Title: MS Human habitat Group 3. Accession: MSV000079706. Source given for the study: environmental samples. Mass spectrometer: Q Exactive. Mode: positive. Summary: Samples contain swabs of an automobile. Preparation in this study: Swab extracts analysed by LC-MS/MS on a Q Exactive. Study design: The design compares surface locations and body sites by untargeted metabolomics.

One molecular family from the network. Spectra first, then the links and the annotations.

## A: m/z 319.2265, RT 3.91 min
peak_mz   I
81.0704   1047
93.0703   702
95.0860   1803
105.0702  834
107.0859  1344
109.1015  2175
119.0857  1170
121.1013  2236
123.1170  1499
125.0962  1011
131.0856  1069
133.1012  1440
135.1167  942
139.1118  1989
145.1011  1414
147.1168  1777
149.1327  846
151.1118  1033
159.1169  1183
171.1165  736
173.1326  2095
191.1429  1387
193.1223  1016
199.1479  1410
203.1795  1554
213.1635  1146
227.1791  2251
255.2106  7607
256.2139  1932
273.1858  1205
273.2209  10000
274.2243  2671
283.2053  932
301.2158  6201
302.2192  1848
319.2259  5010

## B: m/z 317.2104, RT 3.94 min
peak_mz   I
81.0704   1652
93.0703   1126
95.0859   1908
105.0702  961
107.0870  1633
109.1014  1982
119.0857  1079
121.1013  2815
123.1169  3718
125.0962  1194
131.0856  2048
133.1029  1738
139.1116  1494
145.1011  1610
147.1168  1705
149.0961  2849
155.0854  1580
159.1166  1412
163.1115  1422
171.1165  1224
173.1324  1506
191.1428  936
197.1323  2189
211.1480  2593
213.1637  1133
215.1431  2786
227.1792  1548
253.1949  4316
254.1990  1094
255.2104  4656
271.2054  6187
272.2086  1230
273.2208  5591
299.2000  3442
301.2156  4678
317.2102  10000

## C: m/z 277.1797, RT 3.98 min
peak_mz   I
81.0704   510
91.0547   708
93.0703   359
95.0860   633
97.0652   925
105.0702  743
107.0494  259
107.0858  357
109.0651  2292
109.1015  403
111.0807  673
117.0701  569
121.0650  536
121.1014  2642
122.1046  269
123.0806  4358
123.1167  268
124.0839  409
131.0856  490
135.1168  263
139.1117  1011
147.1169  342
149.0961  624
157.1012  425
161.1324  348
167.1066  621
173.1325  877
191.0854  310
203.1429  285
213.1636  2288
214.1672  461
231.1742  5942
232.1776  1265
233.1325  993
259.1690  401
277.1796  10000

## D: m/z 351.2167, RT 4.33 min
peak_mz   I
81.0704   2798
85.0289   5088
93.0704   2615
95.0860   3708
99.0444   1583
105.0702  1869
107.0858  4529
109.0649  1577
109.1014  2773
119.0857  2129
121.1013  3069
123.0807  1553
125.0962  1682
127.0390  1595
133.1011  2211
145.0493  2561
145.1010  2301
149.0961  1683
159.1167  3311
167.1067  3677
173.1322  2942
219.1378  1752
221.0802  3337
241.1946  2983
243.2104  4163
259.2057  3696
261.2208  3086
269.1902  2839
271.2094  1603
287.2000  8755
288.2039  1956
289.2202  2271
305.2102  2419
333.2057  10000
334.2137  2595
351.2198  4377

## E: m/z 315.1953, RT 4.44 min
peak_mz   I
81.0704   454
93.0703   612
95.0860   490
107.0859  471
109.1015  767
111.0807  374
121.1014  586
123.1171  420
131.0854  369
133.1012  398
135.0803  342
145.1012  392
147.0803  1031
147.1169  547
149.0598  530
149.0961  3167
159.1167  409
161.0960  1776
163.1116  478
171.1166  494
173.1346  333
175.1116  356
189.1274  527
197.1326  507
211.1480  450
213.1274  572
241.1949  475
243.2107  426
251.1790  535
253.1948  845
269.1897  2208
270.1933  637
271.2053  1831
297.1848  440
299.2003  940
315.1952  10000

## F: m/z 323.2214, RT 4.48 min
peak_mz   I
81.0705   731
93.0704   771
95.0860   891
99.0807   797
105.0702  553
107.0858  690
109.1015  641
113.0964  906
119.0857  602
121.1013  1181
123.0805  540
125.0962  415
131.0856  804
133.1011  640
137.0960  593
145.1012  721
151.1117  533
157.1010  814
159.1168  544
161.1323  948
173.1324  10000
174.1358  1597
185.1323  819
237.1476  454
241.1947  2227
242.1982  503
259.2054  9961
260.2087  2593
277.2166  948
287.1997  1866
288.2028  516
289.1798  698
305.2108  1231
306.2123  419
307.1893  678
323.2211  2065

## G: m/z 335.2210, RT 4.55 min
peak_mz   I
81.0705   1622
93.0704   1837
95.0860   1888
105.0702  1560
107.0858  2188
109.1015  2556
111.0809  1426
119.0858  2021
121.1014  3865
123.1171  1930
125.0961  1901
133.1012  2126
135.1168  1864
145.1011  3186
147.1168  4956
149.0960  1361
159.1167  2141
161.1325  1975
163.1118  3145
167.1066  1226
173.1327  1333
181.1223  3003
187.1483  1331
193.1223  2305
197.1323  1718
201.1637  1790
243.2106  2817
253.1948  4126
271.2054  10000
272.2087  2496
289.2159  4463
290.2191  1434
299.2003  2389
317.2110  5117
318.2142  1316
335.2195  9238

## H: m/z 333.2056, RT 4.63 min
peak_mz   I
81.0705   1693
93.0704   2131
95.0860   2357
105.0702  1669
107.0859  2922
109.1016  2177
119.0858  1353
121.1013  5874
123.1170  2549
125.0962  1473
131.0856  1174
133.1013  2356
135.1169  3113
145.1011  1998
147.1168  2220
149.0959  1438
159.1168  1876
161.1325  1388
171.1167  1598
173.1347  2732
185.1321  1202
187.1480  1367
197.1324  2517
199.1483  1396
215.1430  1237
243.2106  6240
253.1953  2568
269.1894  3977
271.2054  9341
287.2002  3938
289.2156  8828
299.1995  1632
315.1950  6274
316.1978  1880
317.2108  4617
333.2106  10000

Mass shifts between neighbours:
H to G: +2.0154, +H2
A to G: +15.9945, +O
E to G: +20.0257, +H4O
F to G: +11.9996, +C
G to D: +15.9957, +O
B to H: +15.9952, +O
C to A: +42.0468, +C3H6

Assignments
G: Main product ions: 317.2110 C20H29O3+, 289.2159 C19H29O2+, 271.2054 C19H27O+, 147.1168 C11H15+. [M+H]+ of C20H30O4; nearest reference C=CC1(C)CC(O)C2(CCC3C(C)(C(=O)O)CCCC3(C)C2=O)C1, or a close isomer.
H: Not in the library, but it fragments like a known compound (C=CC1(C)CC(O)C2(CCC3C(C)(C(=O)O)CCCC3(C)C2=O)C1) offset by -2.0157 = -H2. Formula C20H28O4, [M+H]+. The link is tentative.
A: Likely formula C20H30O3 ([M+H]+, ion C20H31O3+). Class: Prenol lipids.
E: Assigned ions: 271.2053 C19H27O+, 269.1897 C19H25O+, 149.0961 C10H13O+. The ion is C20H27O3+.
F: Fragment formulas: 259.2054 C18H27O+, 241.1947 C18H25+, 173.1324 C13H17+. The ion is C19H31O4+.
D: Fragments: 333.2057 C20H29O4+, 287.2000 C19H27O2+, 243.2104 C18H27+, 107.0858 C8H11+, 95.0860 C7H11+, 85.0289 C4H5O2+. Likely formula C20H30O5 ([M+H]+, ion C20H31O5+).
B: Assigned ions: 299.2000 C20H27O2+, 273.2208 C19H29O+, 271.2054 C19H27O+, 255.2104 C19H27+, 253.1949 C19H25+, 123.1169 C9H15+. The ion is C20H29O3+.
C: The ion is C17H25O3+.
